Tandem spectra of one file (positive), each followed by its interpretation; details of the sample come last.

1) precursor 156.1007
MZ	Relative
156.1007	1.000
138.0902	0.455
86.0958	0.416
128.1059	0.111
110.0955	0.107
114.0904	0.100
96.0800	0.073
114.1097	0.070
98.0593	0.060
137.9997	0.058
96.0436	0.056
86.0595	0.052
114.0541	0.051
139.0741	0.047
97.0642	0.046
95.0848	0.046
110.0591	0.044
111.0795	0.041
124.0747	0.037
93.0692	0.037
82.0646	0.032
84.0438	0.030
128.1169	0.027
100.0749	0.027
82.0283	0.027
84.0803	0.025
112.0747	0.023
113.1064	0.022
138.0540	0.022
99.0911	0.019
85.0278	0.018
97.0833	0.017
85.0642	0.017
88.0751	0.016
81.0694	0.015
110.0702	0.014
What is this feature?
C8H14NO2+; most likely C8H13NO2 as [M+H]+. No structure assigned. (p = 0.88). Elutes at 1.1 min.
Annotated peaks: 82.0283 C4H4NO+ (C4H10O lost); 82.0646 C5H8N+ (C3H6O2 lost); 84.0438 C4H6NO+ (C4H8O lost); 84.0803 C5H10N+ (C3H4O2 lost); 86.0595 C4H8NO+ (C4H6O lost); 86.0958 C5H12N+ (C3H2O2 lost); 93.0692 C7H9+ (CH5NO2 lost); 95.0848 C7H11+ (CH3NO2 lost); 96.0436 C5H6NO+ (C3H8O lost); 96.0800 C6H10N+ (C2H4O2 lost); 97.0642 C6H9O+ (C2H5NO lost); 98.0593 C5H8NO+ (C3H6O lost); 100.0749 C5H10NO+ (C3H4O lost); 110.0591 C6H8NO+ (C2H6O lost); 110.0955 C7H12N+ (CH2O2 lost); 111.0795 C7H11O+ (CH3NO lost); 112.0747 C6H10NO+ (C2H4O lost); 114.0541 C5H8NO2+ (C3H6 lost); 114.0904 C6H12NO+ (C2H2O lost); 124.0747 C7H10NO+ (CH4O lost); 128.1059 C7H14NO+ (CO lost); 138.0902 C8H12NO+ (H2O lost); 139.0741 C8H11O2+ (NH3 lost); 156.1007 precursor

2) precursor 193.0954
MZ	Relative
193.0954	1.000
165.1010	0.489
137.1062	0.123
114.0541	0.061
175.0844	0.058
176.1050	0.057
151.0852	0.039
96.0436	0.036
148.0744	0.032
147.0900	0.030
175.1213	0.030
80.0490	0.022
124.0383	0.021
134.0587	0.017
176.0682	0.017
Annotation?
Ion formula C10H13N2O2+; adduct and structure open. (p = 0.98). Elutes at 0.9 min.
Annotated peaks: 80.0490 C5H6N+; 96.0436 C5H6NO+ (C5H7NO lost); 114.0541 C5H8NO2+ (C5H5N lost); 124.0383 C6H6NO2+ (C4H7N lost); 137.1062 C8H13N2+ (C2O2 lost); 147.0900 C9H11N2+ (CH2O2 lost); 148.0744 C9H10NO+ (CH3NO lost); 151.0852 C8H11N2O+ (C2H2O lost); 165.1010 C9H13N2O+ (CO lost); 175.0844 C10H11N2O+ (H2O lost); 193.0954 precursor

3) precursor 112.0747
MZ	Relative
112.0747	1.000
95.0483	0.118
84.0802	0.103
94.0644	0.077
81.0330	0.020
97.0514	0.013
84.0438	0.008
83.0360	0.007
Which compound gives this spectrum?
Ion formula C6H10NO+; adduct and structure open. (p = 1.00). Elutes at 1.0 min.
Annotated peaks: 81.0330 C5H5O+ (CH5N lost); 84.0438 C4H6NO+ (C2H4 lost); 84.0802 C5H10N+ (CO lost); 94.0644 C6H8N+ (H2O lost); 95.0483 C6H7O+ (NH3 lost); 112.0747 precursor

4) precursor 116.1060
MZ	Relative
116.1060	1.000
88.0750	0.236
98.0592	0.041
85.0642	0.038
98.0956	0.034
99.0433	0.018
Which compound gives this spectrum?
Ion formula C6H14NO+; adduct and structure open. (p = 1.00). Elutes at 1.1 min.
Annotated peaks: 85.0642 C5H9O+ (CH5N lost); 88.0750 C4H10NO+ (C2H4 lost); 98.0956 C6H12N+ (H2O lost); 116.1060 precursor

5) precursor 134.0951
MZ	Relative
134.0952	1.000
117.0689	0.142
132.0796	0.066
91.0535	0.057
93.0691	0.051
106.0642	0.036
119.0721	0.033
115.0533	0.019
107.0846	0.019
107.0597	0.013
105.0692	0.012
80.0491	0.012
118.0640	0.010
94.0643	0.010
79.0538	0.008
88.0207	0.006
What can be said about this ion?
Ion formula C9H12N+; adduct and structure open. (p = 1.00). Elutes at 0.8 min.
Annotated peaks: 79.0538 C6H7+ (C3H5N lost); 80.0491 C5H6N+ (C4H6 lost); 91.0535 C7H7+ (C2H5N lost); 93.0691 C7H9+ (C2H3N lost); 94.0643 C6H8N+ (C3H4 lost); 105.0692 C8H9+ (CH3N lost); 106.0642 C7H8N+ (C2H4 lost); 107.0846 C8H11+ (HCN lost); 117.0689 C9H9+ (NH3 lost); 118.0640 C8H8N+ (CH4 lost); 134.0952 precursor

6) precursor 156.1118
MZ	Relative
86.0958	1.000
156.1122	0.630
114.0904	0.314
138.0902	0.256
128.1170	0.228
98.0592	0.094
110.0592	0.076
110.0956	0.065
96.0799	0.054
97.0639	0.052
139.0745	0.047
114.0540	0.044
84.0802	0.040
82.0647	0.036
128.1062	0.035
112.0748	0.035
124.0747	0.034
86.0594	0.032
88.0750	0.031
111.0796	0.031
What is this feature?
C7H14N3O+; most likely C7H13N3O as [M+H]+. No structure assigned. (p = 0.96). Elutes at 0.9 min.
Annotated peaks: 86.0958 C5H12N+ (C2H2N2O lost); 96.0799 C6H10N+ (CH4N2O lost); 97.0639 C6H9O+ (CH5N3 lost); 98.0592 C5H8NO+ (C2H6N2 lost); 110.0592 C6H8NO+ (CH6N2 lost); 114.0904 C6H12NO+ (CH2N2 lost); 128.1170 C6H14N3+ (CO lost); 156.1122 precursor
Chance of each structure for C7H13N3O [M+H]+: 2-amino-4-(2-methylpropyl)-1,4-dihydroimidazol-5-one, CC(C)CC1N=C(N)NC1=O, p=23%; 2-amino-4-butyl-1,4-dihydroimidazol-5-one, CCCCC1N=C(N)NC1=O, p=8%; 4-imino-5-(2-methylpropyl)imidazolidin-2-one, CC(C)CC1NC(=O)NC1=N, p=4%; other, p=65%

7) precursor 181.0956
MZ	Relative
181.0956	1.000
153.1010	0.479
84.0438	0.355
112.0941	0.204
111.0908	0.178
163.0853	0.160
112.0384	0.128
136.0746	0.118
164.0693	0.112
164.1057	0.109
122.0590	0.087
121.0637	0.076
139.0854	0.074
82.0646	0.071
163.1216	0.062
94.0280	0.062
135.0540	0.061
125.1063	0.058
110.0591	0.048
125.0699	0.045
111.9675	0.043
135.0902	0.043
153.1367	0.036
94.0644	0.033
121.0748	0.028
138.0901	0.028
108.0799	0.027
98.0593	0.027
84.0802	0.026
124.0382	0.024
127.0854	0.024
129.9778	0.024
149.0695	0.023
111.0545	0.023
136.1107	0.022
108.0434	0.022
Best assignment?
Ion formula C9H13N2O2+; adduct and structure open. (p = 0.94). Elutes at 0.9 min.
Annotated peaks: 82.0646 C5H8N+ (C4H5NO2 lost); 84.0438 C4H6NO+ (C5H7NO lost); 84.0802 C5H10N+ (C4H3NO2 lost); 94.0280 C5H4NO+ (C4H9NO lost); 94.0644 C6H8N+ (C3H5NO2 lost); 98.0593 C5H8NO+ (C4H5NO lost); 108.0434 C6H6NO+ (C3H7NO lost); 108.0799 C7H10N+ (C2H3NO2 lost); 110.0591 C6H8NO+ (C3H5NO lost); 111.0545 C5H7N2O+ (C4H6O lost); 111.0908 C6H11N2+ (C3H2O2 lost); 112.0384 C5H6NO2+ (C4H7N lost); 121.0637 C8H9O+ (CH4N2O lost); 121.0748 C7H9N2+ (C2H4O2 lost); 122.0590 C7H8NO+ (C2H5NO lost); 124.0382 C6H6NO2+ (C3H7N lost); 125.0699 C6H9N2O+ (C3H4O lost); 125.1063 C7H13N2+ (C2O2 lost); 127.0854 C6H11N2O+ (C3H2O lost); 135.0540 C7H7N2O+ (C2H6O lost); 135.0902 C8H11N2+ (CH2O2 lost); 136.0746 C8H10NO+ (CH3NO lost); 138.0901 C8H12NO+ (HNCO lost); 139.0854 C7H11N2O+ (C2H2O lost); 149.0695 C8H9N2O+ (CH4O lost); 153.1010 C8H13N2O+ (CO lost); 163.0853 C9H11N2O+ (H2O lost); 164.0693 C9H10NO2+ (NH3 lost); 181.0956 precursor

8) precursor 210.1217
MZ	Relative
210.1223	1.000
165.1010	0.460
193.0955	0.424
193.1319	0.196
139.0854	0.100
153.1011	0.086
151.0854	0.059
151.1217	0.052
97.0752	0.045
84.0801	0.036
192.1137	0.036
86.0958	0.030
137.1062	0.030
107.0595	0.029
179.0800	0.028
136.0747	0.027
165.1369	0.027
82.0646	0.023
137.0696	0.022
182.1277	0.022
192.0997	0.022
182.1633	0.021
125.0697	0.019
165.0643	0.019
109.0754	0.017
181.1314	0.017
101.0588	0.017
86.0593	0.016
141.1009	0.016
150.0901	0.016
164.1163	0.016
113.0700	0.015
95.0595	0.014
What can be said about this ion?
Ion formula C10H16N3O2+; adduct and structure open. (p = 0.99). Elutes at 1.0 min.
Annotated peaks: 82.0646 C5H8N+; 84.0801 C5H10N+; 86.0958 C5H12N+; 97.0752 C5H9N2+; 107.0595 C6H7N2+; 125.0697 C6H9N2O+ (C4H7NO lost); 136.0747 C8H10NO+ (C2H6N2O lost); 137.0696 C7H9N2O+ (C3H7NO lost); 137.1062 C8H13N2+ (C2H3NO2 lost); 139.0854 C7H11N2O+ (C3H5NO lost); 151.0854 C8H11N2O+ (C2H5NO lost); 151.1217 C9H15N2+ (CHNO2 lost); 153.1011 C8H13N2O+ (C2H3NO lost); 165.0643 C8H9N2O2+ (C2H7N lost); 165.1010 C9H13N2O+ (CH3NO lost); 179.0800 C9H11N2O2+ (CH5N lost); 182.1277 C9H16N3O+ (CO lost); 193.0955 C10H13N2O2+ (NH3 lost); 210.1223 precursor

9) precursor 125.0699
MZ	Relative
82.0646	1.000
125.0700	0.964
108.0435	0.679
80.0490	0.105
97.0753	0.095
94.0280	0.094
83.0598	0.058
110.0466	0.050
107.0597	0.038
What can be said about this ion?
Ion formula C6H9N2O+; adduct and structure open. (p = 1.00). Elutes at 1.0 min.
Annotated peaks: 80.0490 C5H6N+ (CH3NO lost); 82.0646 C5H8N+ (HNCO lost); 83.0598 C4H7N2+ (C2H2O lost); 94.0280 C5H4NO+ (CH5N lost); 97.0753 C5H9N2+ (CO lost); 108.0435 C6H6NO+ (NH3 lost); 125.0700 precursor

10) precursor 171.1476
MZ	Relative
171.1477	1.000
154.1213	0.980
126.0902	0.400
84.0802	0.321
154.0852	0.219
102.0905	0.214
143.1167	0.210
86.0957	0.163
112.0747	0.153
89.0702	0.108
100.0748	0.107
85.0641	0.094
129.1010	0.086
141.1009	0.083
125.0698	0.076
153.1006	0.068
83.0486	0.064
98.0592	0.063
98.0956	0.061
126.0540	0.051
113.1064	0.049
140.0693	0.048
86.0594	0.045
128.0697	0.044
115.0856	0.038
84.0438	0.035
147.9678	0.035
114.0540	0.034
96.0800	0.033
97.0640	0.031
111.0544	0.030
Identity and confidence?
C9H19N2O+; most likely C9H18N2O as [M+H]+. No structure assigned. (p = 0.97). Elutes at 0.8 min.
Annotated peaks: 83.0486 C5H7O+ (C4H12N2 lost); 84.0802 C5H10N+ (C4H9NO lost); 85.0641 C5H9O+ (C4H10N2 lost); 86.0594 C4H8NO+ (C5H11N lost); 86.0957 C5H12N+ (C4H7NO lost); 89.0702 C3H9N2O+ (C6H10 lost); 98.0592 C5H8NO+ (C4H11N lost); 98.0956 C6H12N+ (C3H7NO lost); 100.0748 C5H10NO+ (C4H9N lost); 102.0905 C5H12NO+ (C4H7N lost); 112.0747 C6H10NO+ (C3H9N lost); 113.1064 C6H13N2+ (C3H6O lost); 126.0902 C7H12NO+ (C2H7N lost); 129.1010 C6H13N2O+ (C3H6 lost); 141.1009 C7H13N2O+ (C2H6 lost); 143.1167 C7H15N2O+ (C2H4 lost); 154.1213 C9H16NO+ (NH3 lost); 171.1477 precursor
Chance of each structure for C9H18N2O [M+H]+: N-(4-aminobutyl)-3-methylbut-2-enamide, CC(C)=CC(=O)NCCCCN, p=9%; N-(5-aminopentyl)but-2-enamide, CC=CC(=O)NCCCCCN (in silico), p=7%; N-(5-aminopentyl)cyclopropanecarboxamide, NCCCCCNC(=O)C1CC1, p=4%; N-(4-aminobutyl)cyclobutanecarboxamide, NCCCCNC(=O)C1CCC1, p=3%; other, p=77%

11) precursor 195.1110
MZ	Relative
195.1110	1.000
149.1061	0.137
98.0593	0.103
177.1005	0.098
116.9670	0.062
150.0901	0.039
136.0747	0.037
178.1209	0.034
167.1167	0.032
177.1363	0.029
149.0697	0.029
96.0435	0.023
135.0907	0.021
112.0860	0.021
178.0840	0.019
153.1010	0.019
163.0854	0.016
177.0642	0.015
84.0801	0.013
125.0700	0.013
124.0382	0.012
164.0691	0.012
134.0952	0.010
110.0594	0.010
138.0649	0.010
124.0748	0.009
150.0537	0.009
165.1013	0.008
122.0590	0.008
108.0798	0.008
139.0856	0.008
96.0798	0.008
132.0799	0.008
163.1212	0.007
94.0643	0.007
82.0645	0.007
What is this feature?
Best ion formula, uncertain: C10H15N2O2+. (p = 0.74). Elutes at 0.9 min.
Annotated peaks: 82.0645 C5H8N+; 84.0801 C5H10N+; 94.0643 C6H8N+; 96.0435 C5H6NO+ (C5H9NO lost); 96.0798 C6H10N+ (C4H5NO2 lost); 98.0593 C5H8NO+ (C5H7NO lost); 108.0798 C7H10N+ (C3H5NO2 lost); 110.0594 C6H8NO+ (C4H7NO lost); 122.0590 C7H8NO+ (C3H7NO lost); 124.0382 C6H6NO2+ (C4H9N lost); 124.0748 C7H10NO+ (C3H5NO lost); 125.0700 C6H9N2O+ (C4H6O lost); 132.0799 C9H10N+ (CH5NO2 lost); 134.0952 C9H12N+ (CH3NO2 lost); 135.0907 C8H11N2+ (C2H4O2 lost); 136.0747 C8H10NO+ (C2H5NO lost); 139.0856 C7H11N2O+ (C3H4O lost); 149.0697 C8H9N2O+ (C2H6O lost); 149.1061 C9H13N2+ (CH2O2 lost); 150.0537 C8H8NO2+ (C2H7N lost); 150.0901 C9H12NO+ (CH3NO lost); 153.1010 C8H13N2O+ (C2H2O lost); 163.0854 C9H11N2O+ (CH4O lost); 164.0691 C9H10NO2+ (CH5N lost); 165.1013 C9H13N2O+ (CH2O lost); 167.1167 C9H15N2O+ (CO lost); 177.1005 C10H13N2O+ (H2O lost); 178.0840 C10H12NO2+ (NH3 lost); 195.1110 precursor

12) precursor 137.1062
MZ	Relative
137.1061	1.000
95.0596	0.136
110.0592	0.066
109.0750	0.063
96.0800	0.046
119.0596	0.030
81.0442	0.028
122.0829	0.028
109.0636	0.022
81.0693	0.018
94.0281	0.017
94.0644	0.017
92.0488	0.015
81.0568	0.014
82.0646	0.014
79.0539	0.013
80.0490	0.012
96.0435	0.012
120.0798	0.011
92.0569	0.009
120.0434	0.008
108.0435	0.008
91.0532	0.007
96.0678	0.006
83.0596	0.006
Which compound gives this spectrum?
Ion formula C8H13N2+; adduct and structure open. (p = 1.00). Elutes at 1.1 min.
Annotated peaks: 79.0539 C6H7+ (C2H6N2 lost); 80.0490 C5H6N+ (C3H7N lost); 81.0442 C4H5N2+ (C4H8 lost); 81.0693 C6H9+ (C2H4N2 lost); 82.0646 C5H8N+ (C3H5N lost); 83.0596 C4H7N2+ (C4H6 lost); 91.0532 C7H7+ (CH6N2 lost); 92.0488 C6H6N+ (C2H7N lost); 94.0644 C6H8N+ (C2H5N lost); 95.0596 C5H7N2+ (C3H6 lost); 96.0800 C6H10N+ (C2H3N lost); 109.0750 C6H9N2+ (C2H4 lost); 120.0798 C8H10N+ (NH3 lost); 122.0829 C7H10N2+•; 137.1061 precursor

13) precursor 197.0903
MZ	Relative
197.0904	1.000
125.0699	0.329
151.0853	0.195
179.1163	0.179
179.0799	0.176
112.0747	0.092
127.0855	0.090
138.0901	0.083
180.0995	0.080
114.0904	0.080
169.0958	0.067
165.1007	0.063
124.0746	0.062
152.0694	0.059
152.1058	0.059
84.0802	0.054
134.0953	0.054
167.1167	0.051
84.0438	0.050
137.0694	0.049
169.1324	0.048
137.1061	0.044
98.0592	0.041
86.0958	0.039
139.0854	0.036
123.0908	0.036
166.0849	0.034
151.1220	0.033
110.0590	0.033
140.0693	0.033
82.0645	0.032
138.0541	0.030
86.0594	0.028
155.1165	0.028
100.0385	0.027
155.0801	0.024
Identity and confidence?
Ion formula C9H13N2O3+; adduct and structure open. (p = 0.99). Elutes at 1.0 min.
Annotated peaks: 82.0645 C5H8N+; 84.0438 C4H6NO+; 84.0802 C5H10N+; 86.0594 C4H8NO+; 98.0592 C5H8NO+ (C4H5NO2 lost); 100.0385 C4H6NO2+ (C5H7NO lost); 110.0590 C6H8NO+ (C3H5NO2 lost); 112.0747 C6H10NO+ (C3H3NO2 lost); 114.0904 C6H12NO+ (C3HNO2 lost); 123.0908 C7H11N2+ (C2H2O3 lost); 124.0746 C7H10NO+ (C2H3NO2 lost); 125.0699 C6H9N2O+ (C3H4O2 lost); 127.0855 C6H11N2O+ (C3H2O2 lost); 137.0694 C7H9N2O+ (C2H4O2 lost); 138.0541 C7H8NO2+ (C2H5NO lost); 138.0901 C8H12NO+ (CHNO2 lost); 139.0854 C7H11N2O+ (C2H2O2 lost); 140.0693 C7H10NO2+ (C2H3NO lost); 151.0853 C8H11N2O+ (CH2O2 lost); 152.0694 C8H10NO2+ (CH3NO lost); 155.0801 C7H11N2O2+ (C2H2O lost); 169.0958 C8H13N2O2+ (CO lost); 179.0799 C9H11N2O2+ (H2O lost); 197.0904 precursor

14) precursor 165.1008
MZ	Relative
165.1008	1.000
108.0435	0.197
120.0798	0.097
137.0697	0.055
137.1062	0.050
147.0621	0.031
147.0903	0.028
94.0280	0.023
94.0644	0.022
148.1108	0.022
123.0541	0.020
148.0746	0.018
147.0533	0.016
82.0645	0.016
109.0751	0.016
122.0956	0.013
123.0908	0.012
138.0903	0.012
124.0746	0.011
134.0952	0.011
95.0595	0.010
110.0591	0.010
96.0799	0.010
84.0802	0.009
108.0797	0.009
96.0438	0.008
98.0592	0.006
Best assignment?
Ion formula C9H13N2O+; adduct and structure open. (p = 0.99). Elutes at 0.8 min.
Annotated peaks: 82.0645 C5H8N+ (C4H5NO lost); 84.0802 C5H10N+ (C4H3NO lost); 94.0280 C5H4NO+ (C4H9N lost); 94.0644 C6H8N+ (C3H5NO lost); 95.0595 C5H7N2+ (C4H6O lost); 96.0799 C6H10N+ (C3H3NO lost); 108.0435 C6H6NO+ (C3H7N lost); 108.0797 C7H10N+ (C2H3NO lost); 109.0751 C6H9N2+ (C3H4O lost); 110.0591 C6H8NO+ (C3H5N lost); 120.0798 C8H10N+ (CH3NO lost); 122.0956 C8H12N+ (HNCO lost); 123.0541 C6H7N2O+ (C3H6 lost); 123.0908 C7H11N2+ (C2H2O lost); 124.0746 C7H10NO+ (C2H3N lost); 137.0697 C7H9N2O+ (C2H4 lost); 137.1062 C8H13N2+ (CO lost); 138.0903 C8H12NO+ (HCN lost); 147.0903 C9H11N2+ (H2O lost); 148.0746 C9H10NO+ (NH3 lost); 165.1008 precursor

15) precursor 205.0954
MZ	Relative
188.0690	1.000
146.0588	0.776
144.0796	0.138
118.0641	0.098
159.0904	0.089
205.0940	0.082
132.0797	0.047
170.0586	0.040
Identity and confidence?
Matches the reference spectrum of Tryptophan. Formula C11H12N2O2, ion [M+H]+, structure NC(Cc1c[nH]c2ccccc12)C(=O)O. Could also be O=C(O)CNCc1c[nH]c2ccccc12. Elutes at 0.9 min.
Annotated peaks: 118.0641 C8H8N+ (C3H5NO2 lost); 132.0797 C9H10N+ (C2H3NO2 lost); 144.0796 C10H10N+ (CH3NO2 lost); 146.0588 C9H8NO+ (C2H5NO lost); 159.0904 C10H11N2+ (CH2O2 lost); 170.0586 C11H8NO+ (H2O + NH3 lost); 188.0690 C11H10NO2+ (NH3 lost); 205.0940 precursor

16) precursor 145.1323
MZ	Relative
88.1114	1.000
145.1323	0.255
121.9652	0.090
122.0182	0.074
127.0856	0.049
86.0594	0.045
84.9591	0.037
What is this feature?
C7H17N2O+; most likely C7H16N2O as [M+H]+. No structure assigned. (p = 0.99). Elutes at 0.9 min.
Annotated peaks: 86.0594 C4H8NO+ (C3H9N lost); 88.1114 C5H14N+ (C2H3NO lost); 145.1323 precursor
Chance of each structure for C7H16N2O [M+H]+: 2-amino-N-(3-methylbutyl)acetamide, CC(C)CCNC(=O)CN (in silico), p=4%; 2-amino-N-(2-methylbutyl)acetamide, CCC(C)CNC(=O)CN (in silico), p=4%; 2-amino-N-pentylacetamide, CCCCCNC(=O)CN (in silico), p=3%; other, p=89%

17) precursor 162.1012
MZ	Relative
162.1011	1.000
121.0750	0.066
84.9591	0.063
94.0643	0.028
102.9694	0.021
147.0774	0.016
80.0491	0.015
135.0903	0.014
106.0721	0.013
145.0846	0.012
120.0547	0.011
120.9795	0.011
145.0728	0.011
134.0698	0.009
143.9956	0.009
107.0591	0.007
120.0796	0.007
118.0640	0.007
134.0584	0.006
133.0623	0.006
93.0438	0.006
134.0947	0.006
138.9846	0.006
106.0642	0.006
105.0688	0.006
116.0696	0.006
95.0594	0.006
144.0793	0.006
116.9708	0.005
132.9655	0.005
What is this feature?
Ion formula C9H12N3+; adduct and structure open. (p = 0.98). Elutes at 1.1 min.
Annotated peaks: 80.0491 C5H6N+ (C4H6N2 lost); 93.0438 C5H5N2+ (C4H7N lost); 94.0643 C6H8N+ (C3H4N2 lost); 95.0594 C5H7N2+ (C4H5N lost); 105.0688 C8H9+ (CH3N3 lost); 106.0642 C7H8N+ (C2H4N2 lost); 107.0591 C6H7N2+ (C3H5N lost); 118.0640 C8H8N+ (CH4N2 lost); 120.0547 C6H6N3+ (C3H6 lost); 120.0796 C8H10N+ (CH2N2 lost); 121.0750 C7H9N2+ (C2H3N lost); 134.0698 C7H8N3+ (C2H4 lost); 135.0903 C8H11N2+ (HCN lost); 147.0774 C8H9N3+•; 162.1011 precursor

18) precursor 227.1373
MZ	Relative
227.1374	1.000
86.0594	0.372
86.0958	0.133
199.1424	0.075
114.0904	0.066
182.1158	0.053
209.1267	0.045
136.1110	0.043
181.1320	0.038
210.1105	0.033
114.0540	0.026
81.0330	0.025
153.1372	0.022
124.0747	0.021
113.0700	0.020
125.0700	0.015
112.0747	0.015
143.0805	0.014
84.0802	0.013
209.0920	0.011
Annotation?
Level 3: C11H18N2O3 | [M+H]+ | cyclo(L-Leu-L-4-Hyp) or isomer | CC(C)CC1NC(=O)C2CC(O)CN2C1=O. Elutes at 1.1 min.
Annotated peaks: 86.0594 C4H8NO+; 86.0958 C5H12N+; 114.0540 C5H8NO2+; 114.0904 C6H12NO+; 136.1110 C9H14N+ (C2H5NO3 lost); 143.0805 C6H11N2O2+ (C5H8O lost); 153.1372 C9H17N2+ (C2H2O3 lost); 181.1320 C10H17N2O+ (CH2O2 lost); 182.1158 C10H16NO2+ (CH3NO lost); 199.1424 C10H19N2O2+ (CO lost); 210.1105 C11H16NO3+ (NH3 lost); 227.1374 precursor

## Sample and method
Source: Homo sapiens
Instrument: Q Exactive
Study design: Extracts of about 1000 human tooth powders were profiled by LC-MS/MS. Most teeth were sorted by colour scale, and some were stained with coffee, tea, wine or tobacco extract and compared with stain controls.
Material: tooth powder
Extract: methanol-water (1:1)
Clinical group: no disease reported
Method: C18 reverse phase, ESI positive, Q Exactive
Title: phase2 1000 teeth
Tags: Teeth, Stains
